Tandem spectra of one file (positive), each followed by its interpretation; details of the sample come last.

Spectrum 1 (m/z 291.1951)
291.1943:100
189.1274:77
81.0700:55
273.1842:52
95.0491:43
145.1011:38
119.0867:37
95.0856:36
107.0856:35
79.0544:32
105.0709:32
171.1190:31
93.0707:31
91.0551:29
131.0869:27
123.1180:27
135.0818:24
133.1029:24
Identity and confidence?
Ion formula C18H27O3+; adduct and structure open. RT = 4.3 min.
Fragment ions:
- m/z 291.1943 precursor
- m/z 273.1842 C18H25O2+ (H2O lost)
- m/z 189.1274 C13H17O+
- m/z 145.1011 C11H13+
- m/z 107.0856 C8H11+
- m/z 105.0709 C8H9+
- m/z 95.0856 C7H11+
- m/z 95.0491 C6H7O+
- m/z 93.0707 C7H9+
- m/z 91.0551 C7H7+
- m/z 81.0700 C6H9+
- m/z 79.0544 C6H7+

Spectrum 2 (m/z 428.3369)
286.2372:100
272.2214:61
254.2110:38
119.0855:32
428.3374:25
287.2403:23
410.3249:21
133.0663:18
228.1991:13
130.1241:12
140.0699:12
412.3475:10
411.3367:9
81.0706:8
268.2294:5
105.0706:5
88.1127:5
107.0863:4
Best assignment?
Ion formula probably C24H46NO5+. RT = 4.3 min.
Fragment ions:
- m/z 428.3374 precursor
- m/z 410.3249 C24H44NO4+ (H2O lost)
- m/z 286.2372 C16H32NO3+
- m/z 272.2214 C15H30NO3+
- m/z 254.2110 C15H28NO2+
- m/z 140.0699 C7H10NO2+
- m/z 119.0855 C9H11+
- m/z 105.0706 C8H9+
- m/z 88.1127 C5H14N+
- m/z 81.0706 C6H9+

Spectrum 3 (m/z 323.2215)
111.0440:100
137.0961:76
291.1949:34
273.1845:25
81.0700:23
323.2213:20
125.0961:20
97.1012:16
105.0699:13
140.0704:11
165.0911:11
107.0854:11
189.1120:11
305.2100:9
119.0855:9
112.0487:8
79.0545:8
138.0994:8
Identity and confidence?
Ion formula C19H31O4+; adduct and structure open. RT = 4.4 min.
Fragment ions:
- m/z 323.2213 precursor
- m/z 305.2100 C19H29O3+ (H2O lost)
- m/z 291.1949 C18H27O3+ (CH4O lost)
- m/z 273.1845 C18H25O2+ (CH6O2 lost)
- m/z 189.1120 C9H17O4+
- m/z 165.0911 C10H13O2+
- m/z 137.0961 C9H13O+
- m/z 125.0961 C8H13O+
- m/z 119.0855 C9H11+
- m/z 111.0440 C6H7O2+
- m/z 107.0854 C8H11+
- m/z 105.0699 C8H9+
- m/z 97.1012 C7H13+
- m/z 81.0700 C6H9+
- m/z 79.0545 C6H7+

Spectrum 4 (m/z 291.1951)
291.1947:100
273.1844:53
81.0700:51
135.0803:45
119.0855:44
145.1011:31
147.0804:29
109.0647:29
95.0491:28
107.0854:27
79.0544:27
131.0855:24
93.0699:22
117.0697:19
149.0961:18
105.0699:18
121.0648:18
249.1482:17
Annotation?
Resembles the [M+H-2H2O]+ spectrum of FA 18:2;O3 (m/z 293.2111); the precursor differs by -H2. Ion formula C18H27O3+. The scaffold is a hypothesis. May be an in-source fragment of scan 3. RT = 4.4 min.
Fragment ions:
- m/z 291.1947 precursor
- m/z 273.1844 C18H25O2+ (H2O lost)
- m/z 149.0961 C10H13O+
- m/z 147.0804 C10H11O+
- m/z 145.1011 C11H13+
- m/z 135.0803 C9H11O+
- m/z 131.0855 C10H11+
- m/z 121.0648 C8H9O+
- m/z 119.0855 C9H11+
- m/z 117.0697 C9H9+
- m/z 109.0647 C7H9O+
- m/z 107.0854 C8H11+
- m/z 105.0699 C8H9+
- m/z 95.0491 C6H7O+
- m/z 93.0699 C7H9+
- m/z 81.0700 C6H9+
- m/z 79.0544 C6H7+

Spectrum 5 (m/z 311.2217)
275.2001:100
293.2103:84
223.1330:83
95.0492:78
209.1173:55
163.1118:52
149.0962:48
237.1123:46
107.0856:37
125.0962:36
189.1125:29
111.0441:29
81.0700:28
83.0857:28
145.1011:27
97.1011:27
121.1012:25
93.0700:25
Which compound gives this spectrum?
Ion formula C18H31O4+; adduct and structure open. RT = 4.6 min.
Fragment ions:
- m/z 293.2103 C18H29O3+ (H2O lost)
- m/z 275.2001 C18H27O2+ (2 H2O lost)
- m/z 223.1330 C13H19O3+ (C5H12O lost)
- m/z 209.1173 C12H17O3+
- m/z 189.1125 C9H17O4+
- m/z 163.1118 C11H15O+
- m/z 149.0962 C10H13O+
- m/z 145.1011 C11H13+
- m/z 125.0962 C8H13O+
- m/z 121.1012 C9H13+
- m/z 111.0441 C6H7O2+
- m/z 107.0856 C8H11+
- m/z 97.1011 C7H13+
- m/z 95.0492 C6H7O+
- m/z 93.0700 C7H9+
- m/z 83.0857 C6H11+
- m/z 81.0700 C6H9+

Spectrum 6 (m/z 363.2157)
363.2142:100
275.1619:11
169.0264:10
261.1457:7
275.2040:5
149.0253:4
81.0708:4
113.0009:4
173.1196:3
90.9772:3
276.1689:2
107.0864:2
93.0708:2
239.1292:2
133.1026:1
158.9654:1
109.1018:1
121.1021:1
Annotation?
Ion C19H32NaO5+, likely [M+Na]+ of C19H32O5; structure open. RT = 4.6 min.
Fragment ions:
- m/z 363.2142 precursor
- m/z 275.1619 C15H24NaO3+ (C4H8O2 lost)
- m/z 261.1457 C14H22NaO3+
- m/z 121.1021 C9H13+
- m/z 109.1018 C8H13+
- m/z 107.0864 C8H11+
- m/z 93.0708 C7H9+
- m/z 81.0708 C6H9+

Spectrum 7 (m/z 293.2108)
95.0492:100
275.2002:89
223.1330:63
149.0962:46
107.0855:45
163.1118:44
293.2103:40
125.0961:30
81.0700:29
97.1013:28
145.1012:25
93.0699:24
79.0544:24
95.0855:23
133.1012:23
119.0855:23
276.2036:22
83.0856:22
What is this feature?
Ion formula C18H29O3+; adduct and structure open. RT = 4.6 min.
Fragment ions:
- m/z 293.2103 precursor
- m/z 275.2002 C18H27O2+ (H2O lost)
- m/z 223.1330 C13H19O3+ (C5H10 lost)
- m/z 163.1118 C11H15O+
- m/z 149.0962 C10H13O+
- m/z 145.1012 C11H13+
- m/z 133.1012 C10H13+
- m/z 125.0961 C8H13O+
- m/z 119.0855 C9H11+
- m/z 107.0855 C8H11+
- m/z 97.1013 C7H13+
- m/z 95.0855 C7H11+
- m/z 95.0492 C6H7O+
- m/z 93.0699 C7H9+
- m/z 83.0856 C6H11+
- m/z 81.0700 C6H9+
- m/z 79.0544 C6H7+

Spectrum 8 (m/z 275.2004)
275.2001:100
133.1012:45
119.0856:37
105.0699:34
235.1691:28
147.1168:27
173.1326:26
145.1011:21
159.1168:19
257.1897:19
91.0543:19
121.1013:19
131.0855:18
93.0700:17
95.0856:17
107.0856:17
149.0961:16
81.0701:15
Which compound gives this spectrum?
Ion formula C18H27O2+; adduct and structure open. Likely class: Fatty Acyls. RT = 4.6 min.
Fragment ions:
- m/z 275.2001 precursor
- m/z 257.1897 C18H25O+ (H2O lost)
- m/z 235.1691 C15H23O2+ (C3H4 lost)
- m/z 173.1326 C13H17+
- m/z 159.1168 C12H15+
- m/z 149.0961 C10H13O+
- m/z 147.1168 C11H15+
- m/z 145.1011 C11H13+
- m/z 133.1012 C10H13+
- m/z 131.0855 C10H11+
- m/z 121.1013 C9H13+
- m/z 119.0856 C9H11+
- m/z 107.0856 C8H11+
- m/z 105.0699 C8H9+
- m/z 95.0856 C7H11+
- m/z 93.0700 C7H9+
- m/z 91.0543 C7H7+
- m/z 81.0701 C6H9+

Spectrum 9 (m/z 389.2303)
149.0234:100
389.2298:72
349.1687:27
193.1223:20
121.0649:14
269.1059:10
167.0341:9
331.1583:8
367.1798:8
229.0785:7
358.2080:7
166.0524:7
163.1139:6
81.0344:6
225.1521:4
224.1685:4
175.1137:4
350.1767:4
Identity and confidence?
No annotation. RT = 4.6 min

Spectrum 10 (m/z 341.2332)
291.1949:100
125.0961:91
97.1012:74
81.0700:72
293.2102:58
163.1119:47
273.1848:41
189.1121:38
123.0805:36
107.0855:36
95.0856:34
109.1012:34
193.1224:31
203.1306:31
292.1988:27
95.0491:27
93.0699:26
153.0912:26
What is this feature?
Ion formula C19H33O5+; adduct and structure open. RT = 4.7 min.
Fragment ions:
- m/z 293.2102 C18H29O3+ (CH4O2 lost)
- m/z 291.1949 C18H27O3+ (CH6O2 lost)
- m/z 273.1848 C18H25O2+ (CH8O3 lost)
- m/z 193.1224 C12H17O2+
- m/z 189.1121 C9H17O4+
- m/z 163.1119 C11H15O+
- m/z 153.0912 C9H13O2+
- m/z 125.0961 C8H13O+
- m/z 123.0805 C8H11O+
- m/z 109.1012 C8H13+
- m/z 107.0855 C8H11+
- m/z 97.1012 C7H13+
- m/z 95.0856 C7H11+
- m/z 95.0491 C6H7O+
- m/z 93.0699 C7H9+
- m/z 81.0700 C6H9+

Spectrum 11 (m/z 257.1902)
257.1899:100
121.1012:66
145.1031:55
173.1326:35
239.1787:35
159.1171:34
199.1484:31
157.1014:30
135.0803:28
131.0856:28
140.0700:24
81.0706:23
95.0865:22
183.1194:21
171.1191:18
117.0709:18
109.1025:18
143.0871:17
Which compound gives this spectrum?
Ion formula C18H25O+; adduct and structure open. Likely class: Prenol lipids. RT = 4.7 min.
Fragment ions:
- m/z 257.1899 precursor
- m/z 239.1787 C18H23+ (H2O lost)
- m/z 199.1484 C15H19+ (C3H6O lost)
- m/z 173.1326 C13H17+ (C5H8O lost)
- m/z 159.1171 C12H15+ (C6H10O lost)
- m/z 157.1014 C12H13+
- m/z 135.0803 C9H11O+
- m/z 131.0856 C10H11+
- m/z 121.1012 C9H13+
- m/z 95.0865 C7H11+
- m/z 81.0706 C6H9+

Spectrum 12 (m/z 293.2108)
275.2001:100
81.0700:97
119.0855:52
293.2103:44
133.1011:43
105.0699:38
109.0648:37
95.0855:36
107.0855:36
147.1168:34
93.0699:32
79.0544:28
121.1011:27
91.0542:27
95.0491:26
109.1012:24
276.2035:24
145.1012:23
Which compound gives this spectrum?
Ion formula C18H29O3+; adduct and structure open. Likely class: Fatty Acyls. RT = 4.7 min.
Fragment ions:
- m/z 293.2103 precursor
- m/z 275.2001 C18H27O2+ (H2O lost)
- m/z 147.1168 C11H15+
- m/z 145.1012 C11H13+
- m/z 133.1011 C10H13+
- m/z 121.1011 C9H13+
- m/z 119.0855 C9H11+
- m/z 109.1012 C8H13+
- m/z 109.0648 C7H9O+
- m/z 107.0855 C8H11+
- m/z 105.0699 C8H9+
- m/z 95.0855 C7H11+
- m/z 95.0491 C6H7O+
- m/z 93.0699 C7H9+
- m/z 91.0542 C7H7+
- m/z 81.0700 C6H9+
- m/z 79.0544 C6H7+

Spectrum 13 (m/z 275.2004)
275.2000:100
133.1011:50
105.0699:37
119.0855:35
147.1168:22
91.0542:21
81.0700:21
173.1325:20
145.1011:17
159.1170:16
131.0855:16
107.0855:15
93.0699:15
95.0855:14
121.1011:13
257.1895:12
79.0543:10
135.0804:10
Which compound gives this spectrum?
Ion formula C18H27O2+; adduct and structure open. Likely class: Fatty Acyls. RT = 4.7 min.
Fragment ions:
- m/z 275.2000 precursor
- m/z 257.1895 C18H25O+ (H2O lost)
- m/z 173.1325 C13H17+
- m/z 159.1170 C12H15+
- m/z 147.1168 C11H15+
- m/z 145.1011 C11H13+
- m/z 135.0804 C9H11O+
- m/z 133.1011 C10H13+
- m/z 131.0855 C10H11+
- m/z 121.1011 C9H13+
- m/z 119.0855 C9H11+
- m/z 107.0855 C8H11+
- m/z 105.0699 C8H9+
- m/z 95.0855 C7H11+
- m/z 93.0699 C7H9+
- m/z 91.0542 C7H7+
- m/z 81.0700 C6H9+
- m/z 79.0543 C6H7+

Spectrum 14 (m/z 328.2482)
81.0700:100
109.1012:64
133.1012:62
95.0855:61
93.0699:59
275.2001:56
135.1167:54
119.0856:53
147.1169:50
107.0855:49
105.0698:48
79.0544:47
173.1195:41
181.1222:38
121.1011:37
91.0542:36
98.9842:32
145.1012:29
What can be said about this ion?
Ion formula C18H34NO4+; adduct and structure open. RT = 4.7 min.
Fragment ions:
- m/z 275.2001 C18H27O2+ (2 H2O + NH3 lost)
- m/z 181.1222 C11H17O2+
- m/z 173.1195 C12H15N+•
- m/z 147.1169 C11H15+
- m/z 145.1012 C11H13+
- m/z 135.1167 C10H15+
- m/z 133.1012 C10H13+
- m/z 121.1011 C9H13+
- m/z 119.0856 C9H11+
- m/z 109.1012 C8H13+
- m/z 107.0855 C8H11+
- m/z 105.0698 C8H9+
- m/z 95.0855 C7H11+
- m/z 93.0699 C7H9+
- m/z 91.0542 C7H7+
- m/z 81.0700 C6H9+
- m/z 79.0544 C6H7+

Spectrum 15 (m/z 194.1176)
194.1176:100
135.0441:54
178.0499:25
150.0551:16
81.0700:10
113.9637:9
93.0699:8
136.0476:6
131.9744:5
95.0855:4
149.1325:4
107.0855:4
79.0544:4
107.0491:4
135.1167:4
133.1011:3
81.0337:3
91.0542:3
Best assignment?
Ion formula C11H16NO2+; adduct and structure open. RT = 4.8 min.
Fragment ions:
- m/z 194.1176 precursor
- m/z 150.0551 C8H8NO2+ (C3H8 lost)
- m/z 135.1167 C10H15+ (CHNO2 lost)
- m/z 135.0441 C8H7O2+ (C3H9N lost)
- m/z 133.1011 C10H13+ (CH3NO2 lost)
- m/z 107.0855 C8H11+ (C3H5NO2 lost)
- m/z 107.0491 C7H7O+ (C4H9NO lost)
- m/z 95.0855 C7H11+ (C4H5NO2 lost)
- m/z 93.0699 C7H9+
- m/z 91.0542 C7H7+
- m/z 81.0700 C6H9+
- m/z 81.0337 C5H5O+
- m/z 79.0544 C6H7+

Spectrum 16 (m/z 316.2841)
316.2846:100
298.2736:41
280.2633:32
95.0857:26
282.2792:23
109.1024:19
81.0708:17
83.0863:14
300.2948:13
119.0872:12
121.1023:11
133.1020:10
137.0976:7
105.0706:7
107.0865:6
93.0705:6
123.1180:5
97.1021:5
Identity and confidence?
Ion formula C18H38NO3+; adduct and structure open. RT = 4.8 min.
Fragment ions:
- m/z 316.2846 precursor
- m/z 298.2736 C18H36NO2+ (H2O lost)
- m/z 280.2633 C18H34NO+ (2 H2O lost)
- m/z 133.1020 C10H13+
- m/z 107.0865 C8H11+
- m/z 105.0706 C8H9+
- m/z 97.1021 C7H13+
- m/z 95.0857 C7H11+
- m/z 93.0705 C7H9+
- m/z 83.0863 C6H11+
- m/z 81.0708 C6H9+

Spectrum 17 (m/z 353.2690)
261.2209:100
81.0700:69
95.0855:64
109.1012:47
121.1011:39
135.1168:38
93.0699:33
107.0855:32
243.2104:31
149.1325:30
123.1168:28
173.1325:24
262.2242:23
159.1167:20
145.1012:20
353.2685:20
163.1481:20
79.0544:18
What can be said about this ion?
Ion formula C21H37O4+; adduct and structure open. Likely class: Fatty Acyls. RT = 4.8 min.
Fragment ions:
- m/z 353.2685 precursor
- m/z 261.2209 C18H29O+ (C3H8O3 lost)
- m/z 243.2104 C18H27+
- m/z 173.1325 C13H17+
- m/z 163.1481 C12H19+
- m/z 159.1167 C12H15+
- m/z 149.1325 C11H17+
- m/z 145.1012 C11H13+
- m/z 135.1168 C10H15+
- m/z 123.1168 C9H15+
- m/z 121.1011 C9H13+
- m/z 109.1012 C8H13+
- m/z 107.0855 C8H11+
- m/z 95.0855 C7H11+
- m/z 93.0699 C7H9+
- m/z 81.0700 C6H9+
- m/z 79.0544 C6H7+

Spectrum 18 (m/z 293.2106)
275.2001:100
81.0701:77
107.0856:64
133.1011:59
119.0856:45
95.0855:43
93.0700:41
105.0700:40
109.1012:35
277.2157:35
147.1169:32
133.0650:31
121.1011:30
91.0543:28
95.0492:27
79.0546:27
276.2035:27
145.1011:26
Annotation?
Ion formula C18H29O3+; adduct and structure open. Likely class: Fatty Acyls. RT = 4.8 min.
Fragment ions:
- m/z 275.2001 C18H27O2+ (H2O lost)
- m/z 147.1169 C11H15+
- m/z 145.1011 C11H13+
- m/z 133.1011 C10H13+
- m/z 133.0650 C9H9O+
- m/z 121.1011 C9H13+
- m/z 119.0856 C9H11+
- m/z 109.1012 C8H13+
- m/z 107.0856 C8H11+
- m/z 105.0700 C8H9+
- m/z 95.0855 C7H11+
- m/z 95.0492 C6H7O+
- m/z 93.0700 C7H9+
- m/z 91.0543 C7H7+
- m/z 81.0701 C6H9+
- m/z 79.0546 C6H7+

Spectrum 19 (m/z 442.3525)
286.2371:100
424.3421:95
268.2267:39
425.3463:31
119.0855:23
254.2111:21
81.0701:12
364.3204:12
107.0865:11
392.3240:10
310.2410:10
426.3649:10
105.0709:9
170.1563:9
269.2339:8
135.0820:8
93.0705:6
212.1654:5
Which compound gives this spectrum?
Ion C25H48NO5+, likely [M+H]+ of C25H47NO5; structure open. RT = 4.8 min.
Fragment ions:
- m/z 424.3421 C25H46NO4+ (H2O lost)
- m/z 364.3204 C23H42NO2+ (C2H6O3 lost)
- m/z 286.2371 C16H32NO3+
- m/z 268.2267 C16H30NO2+
- m/z 254.2111 C15H28NO2+
- m/z 212.1654 C12H22NO2+
- m/z 119.0855 C9H11+
- m/z 107.0865 C8H11+
- m/z 93.0705 C7H9+
- m/z 81.0701 C6H9+

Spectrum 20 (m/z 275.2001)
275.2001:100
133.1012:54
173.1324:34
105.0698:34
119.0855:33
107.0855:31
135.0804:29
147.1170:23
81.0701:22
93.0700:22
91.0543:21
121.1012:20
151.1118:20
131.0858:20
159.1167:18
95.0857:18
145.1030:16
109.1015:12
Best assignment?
Ion formula C18H27O2+; adduct and structure open. Likely class: Prenol lipids. May be an in-source fragment. RT = 4.8 min.
Fragment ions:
- m/z 275.2001 precursor
- m/z 173.1324 C13H17+
- m/z 159.1167 C12H15+
- m/z 151.1118 C10H15O+
- m/z 147.1170 C11H15+
- m/z 135.0804 C9H11O+
- m/z 133.1012 C10H13+
- m/z 131.0858 C10H11+
- m/z 121.1012 C9H13+
- m/z 119.0855 C9H11+
- m/z 109.1015 C8H13+
- m/z 107.0855 C8H11+
- m/z 105.0698 C8H9+
- m/z 95.0857 C7H11+
- m/z 93.0700 C7H9+
- m/z 91.0543 C7H7+
- m/z 81.0701 C6H9+

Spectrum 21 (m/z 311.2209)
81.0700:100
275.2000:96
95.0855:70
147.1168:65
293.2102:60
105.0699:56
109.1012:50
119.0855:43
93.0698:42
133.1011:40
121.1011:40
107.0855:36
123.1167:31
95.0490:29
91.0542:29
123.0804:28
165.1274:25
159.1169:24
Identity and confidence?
Ion formula C18H31O4+; adduct and structure open. Likely class: Fatty Acyls. RT = 4.9 min.
Fragment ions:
- m/z 293.2102 C18H29O3+ (H2O lost)
- m/z 275.2000 C18H27O2+ (2 H2O lost)
- m/z 165.1274 C11H17O+
- m/z 159.1169 C12H15+
- m/z 147.1168 C11H15+
- m/z 133.1011 C10H13+
- m/z 123.1167 C9H15+
- m/z 123.0804 C8H11O+
- m/z 121.1011 C9H13+
- m/z 119.0855 C9H11+
- m/z 109.1012 C8H13+
- m/z 107.0855 C8H11+
- m/z 105.0699 C8H9+
- m/z 95.0855 C7H11+
- m/z 95.0490 C6H7O+
- m/z 93.0698 C7H9+
- m/z 91.0542 C7H7+
- m/z 81.0700 C6H9+

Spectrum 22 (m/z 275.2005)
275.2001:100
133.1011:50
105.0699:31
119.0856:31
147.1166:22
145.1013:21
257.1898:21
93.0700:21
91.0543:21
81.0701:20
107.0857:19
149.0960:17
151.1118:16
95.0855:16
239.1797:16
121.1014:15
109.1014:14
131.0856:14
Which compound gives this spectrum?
Ion formula C18H27O2+; adduct and structure open. Likely class: Fatty Acyls. May be an in-source fragment. RT = 4.9 min.
Fragment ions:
- m/z 275.2001 precursor
- m/z 257.1898 C18H25O+ (H2O lost)
- m/z 239.1797 C18H23+ (2 H2O lost)
- m/z 151.1118 C10H15O+
- m/z 149.0960 C10H13O+
- m/z 147.1166 C11H15+
- m/z 145.1013 C11H13+
- m/z 133.1011 C10H13+
- m/z 131.0856 C10H11+
- m/z 121.1014 C9H13+
- m/z 119.0856 C9H11+
- m/z 109.1014 C8H13+
- m/z 107.0857 C8H11+
- m/z 105.0699 C8H9+
- m/z 95.0855 C7H11+
- m/z 93.0700 C7H9+
- m/z 91.0543 C7H7+
- m/z 81.0701 C6H9+

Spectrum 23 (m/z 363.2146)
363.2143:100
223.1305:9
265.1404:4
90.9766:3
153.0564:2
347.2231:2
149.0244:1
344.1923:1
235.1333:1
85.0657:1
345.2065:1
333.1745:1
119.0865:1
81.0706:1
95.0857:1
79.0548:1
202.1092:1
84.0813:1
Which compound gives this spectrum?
Ion C19H32NaO5+, likely [M+Na]+ of C19H32O5; structure open. RT = 4.9 min.
Fragment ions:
- m/z 363.2143 precursor
- m/z 265.1404 C13H22NaO4+ (C6H10O lost)
- m/z 235.1333 C14H19O3+
- m/z 223.1305 C11H20NaO3+
- m/z 149.0244 C8H5O3+
- m/z 119.0865 C9H11+
- m/z 95.0857 C7H11+
- m/z 85.0657 C5H9O+
- m/z 81.0706 C6H9+
- m/z 79.0548 C6H7+

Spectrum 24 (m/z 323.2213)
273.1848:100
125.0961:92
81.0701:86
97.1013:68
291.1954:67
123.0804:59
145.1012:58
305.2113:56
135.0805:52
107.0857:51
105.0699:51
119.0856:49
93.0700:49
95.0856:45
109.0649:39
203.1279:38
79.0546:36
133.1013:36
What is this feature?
Ion formula C19H31O4+; adduct and structure open. RT = 4.9 min.
Fragment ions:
- m/z 305.2113 C19H29O3+ (H2O lost)
- m/z 291.1954 C18H27O3+ (CH4O lost)
- m/z 273.1848 C18H25O2+ (CH6O2 lost)
- m/z 203.1279 C10H19O4+
- m/z 145.1012 C11H13+
- m/z 135.0805 C9H11O+
- m/z 133.1013 C10H13+
- m/z 125.0961 C8H13O+
- m/z 123.0804 C8H11O+
- m/z 119.0856 C9H11+
- m/z 109.0649 C7H9O+
- m/z 107.0857 C8H11+
- m/z 105.0699 C8H9+
- m/z 97.1013 C7H13+
- m/z 95.0856 C7H11+
- m/z 93.0700 C7H9+
- m/z 81.0701 C6H9+
- m/z 79.0546 C6H7+

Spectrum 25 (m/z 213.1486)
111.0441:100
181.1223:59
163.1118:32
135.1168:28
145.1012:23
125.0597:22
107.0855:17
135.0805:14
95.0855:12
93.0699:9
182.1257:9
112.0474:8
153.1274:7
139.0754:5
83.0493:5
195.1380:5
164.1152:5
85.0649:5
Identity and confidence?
Ion formula C12H21O3+; adduct and structure open. RT = 4.9 min.
Fragment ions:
- m/z 195.1380 C12H19O2+ (H2O lost)
- m/z 181.1223 C11H17O2+ (CH4O lost)
- m/z 163.1118 C11H15O+ (CH6O2 lost)
- m/z 153.1274 C10H17O+ (C2H4O2 lost)
- m/z 145.1012 C11H13+ (CH8O3 lost)
- m/z 139.0754 C8H11O2+ (C4H10O lost)
- m/z 135.1168 C10H15+ (C2H6O3 lost)
- m/z 135.0805 C9H11O+ (C3H10O2 lost)
- m/z 125.0597 C7H9O2+ (C5H12O lost)
- m/z 111.0441 C6H7O2+
- m/z 107.0855 C8H11+
- m/z 95.0855 C7H11+
- m/z 93.0699 C7H9+
- m/z 85.0649 C5H9O+
- m/z 83.0493 C5H7O+

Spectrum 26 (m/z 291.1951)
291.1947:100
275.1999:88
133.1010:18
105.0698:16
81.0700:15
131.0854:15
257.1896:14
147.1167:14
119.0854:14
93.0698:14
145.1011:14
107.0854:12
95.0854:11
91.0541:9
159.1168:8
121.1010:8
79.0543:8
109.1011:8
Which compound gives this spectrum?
Level 3: related to the [M+H]+ ion of 8-[3-oxo-2-[(E)-pent-2-enyl]cyclopenten-1-yl]octanoic acid, CCC=CCC1=C(CCCCCCCC(=O)O)CCC1=O, with -H2 (-2.0157 Da). Ion C18H27O3+, neutral C18H26O3. Suggests two fewer hydrogens (one more ring or double bond). The scaffold is a hypothesis. Co-elutes with scan 24, which gives this ion as a fragment: possibly formed in the source. RT = 5.0 min.
Fragment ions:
- m/z 291.1947 precursor
- m/z 159.1168 C12H15+
- m/z 147.1167 C11H15+
- m/z 145.1011 C11H13+
- m/z 133.1010 C10H13+
- m/z 131.0854 C10H11+
- m/z 121.1010 C9H13+
- m/z 119.0854 C9H11+
- m/z 109.1011 C8H13+
- m/z 107.0854 C8H11+
- m/z 105.0698 C8H9+
- m/z 95.0854 C7H11+
- m/z 93.0698 C7H9+
- m/z 91.0541 C7H7+
- m/z 81.0700 C6H9+
- m/z 79.0543 C6H7+

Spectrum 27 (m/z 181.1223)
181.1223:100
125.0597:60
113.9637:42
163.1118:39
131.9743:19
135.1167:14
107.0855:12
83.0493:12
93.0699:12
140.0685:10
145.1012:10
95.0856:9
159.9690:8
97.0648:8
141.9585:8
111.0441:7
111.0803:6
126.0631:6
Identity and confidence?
Ion C11H17O2+, likely [M+H]+ of C11H16O2; structure open. RT = 5.0 min.
Fragment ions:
- m/z 181.1223 precursor
- m/z 163.1118 C11H15O+ (H2O lost)
- m/z 145.1012 C11H13+ (2 H2O lost)
- m/z 135.1167 C10H15+ (CH2O2 lost)
- m/z 125.0597 C7H9O2+ (C4H8 lost)
- m/z 111.0803 C7H11O+ (C4H6O lost)
- m/z 111.0441 C6H7O2+ (C5H10 lost)
- m/z 107.0855 C8H11+ (C3H6O2 lost)
- m/z 97.0648 C6H9O+ (C5H8O lost)
- m/z 95.0856 C7H11+ (C4H6O2 lost)
- m/z 93.0699 C7H9+ (C4H8O2 lost)
- m/z 83.0493 C5H7O+ (C6H10O lost)

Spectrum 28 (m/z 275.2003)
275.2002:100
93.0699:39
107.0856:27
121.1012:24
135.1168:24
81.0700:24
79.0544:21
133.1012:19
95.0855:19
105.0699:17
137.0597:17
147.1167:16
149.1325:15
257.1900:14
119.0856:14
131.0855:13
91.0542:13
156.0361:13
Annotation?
Ion formula C18H27O2+; adduct and structure open. Likely class: Fatty Acyls. RT = 5.0 min.
Fragment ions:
- m/z 275.2002 precursor
- m/z 257.1900 C18H25O+ (H2O lost)
- m/z 149.1325 C11H17+
- m/z 147.1167 C11H15+
- m/z 137.0597 C8H9O2+
- m/z 135.1168 C10H15+
- m/z 133.1012 C10H13+
- m/z 131.0855 C10H11+
- m/z 121.1012 C9H13+
- m/z 119.0856 C9H11+
- m/z 107.0856 C8H11+
- m/z 105.0699 C8H9+
- m/z 95.0855 C7H11+
- m/z 93.0699 C7H9+
- m/z 91.0542 C7H7+
- m/z 81.0700 C6H9+
- m/z 79.0544 C6H7+

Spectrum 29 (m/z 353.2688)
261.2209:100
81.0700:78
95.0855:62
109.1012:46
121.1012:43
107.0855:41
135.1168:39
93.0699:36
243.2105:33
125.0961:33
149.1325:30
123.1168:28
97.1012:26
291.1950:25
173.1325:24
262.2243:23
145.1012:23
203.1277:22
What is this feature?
Ion formula C21H37O4+; adduct and structure open. RT = 5.0 min.
Fragment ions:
- m/z 291.1950 C18H27O3+ (C3H10O lost)
- m/z 261.2209 C18H29O+ (C3H8O3 lost)
- m/z 243.2105 C18H27+
- m/z 203.1277 C10H19O4+
- m/z 173.1325 C13H17+
- m/z 149.1325 C11H17+
- m/z 145.1012 C11H13+
- m/z 135.1168 C10H15+
- m/z 125.0961 C8H13O+
- m/z 123.1168 C9H15+
- m/z 121.1012 C9H13+
- m/z 109.1012 C8H13+
- m/z 107.0855 C8H11+
- m/z 97.1012 C7H13+
- m/z 95.0855 C7H11+
- m/z 93.0699 C7H9+
- m/z 81.0700 C6H9+

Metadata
Organism or sample type: Zea mays with Bacillus subtilis
Instrument: Q-Exactive
Preparation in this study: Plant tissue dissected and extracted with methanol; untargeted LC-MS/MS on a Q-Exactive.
Extract: methanol
Treatment: Bacillus subtilis inoculation
Material: corn plant tissue
Data set: Corn-Bacillus Interaction V
